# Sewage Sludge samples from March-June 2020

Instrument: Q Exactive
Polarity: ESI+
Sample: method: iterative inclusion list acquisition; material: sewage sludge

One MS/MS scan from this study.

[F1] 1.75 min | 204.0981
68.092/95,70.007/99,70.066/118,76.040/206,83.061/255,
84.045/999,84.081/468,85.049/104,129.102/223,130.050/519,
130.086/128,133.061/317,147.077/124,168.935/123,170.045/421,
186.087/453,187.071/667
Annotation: Likely formula C7H13N3O4 ([M+H]+, ion C7H14N3O4+). Likely class: Carboxylic acids and derivatives.
Ranked candidates for C7H13N3O4 [M+H]+: Glycyl-L-glutamine, NCC(=O)NC(CCC(N)=O)C(=O)O, p=0.26; NC(=O)CCC(N)C(=O)NCC(=O)O, p=0.15; not listed, p=0.59
Peak assignments: 70.066 C4H8N+; 76.040 C2H6NO2+; 83.061 C4H7N2+; 84.045 C4H6NO+; 84.081 C5H10N+; 129.102 C6H13N2O+ (loss of CHNO3); 130.050 C5H8NO3+ (loss of C2H6N2O); 130.086 C6H12NO2+ (loss of CH2N2O2); 133.061 C4H9N2O3+ (loss of C3H5NO); 147.077 C5H11N2O3+ (loss of C2H3NO); 186.087 C7H12N3O3+ (loss of H2O); 187.071 C7H11N2O4+ (loss of NH3)
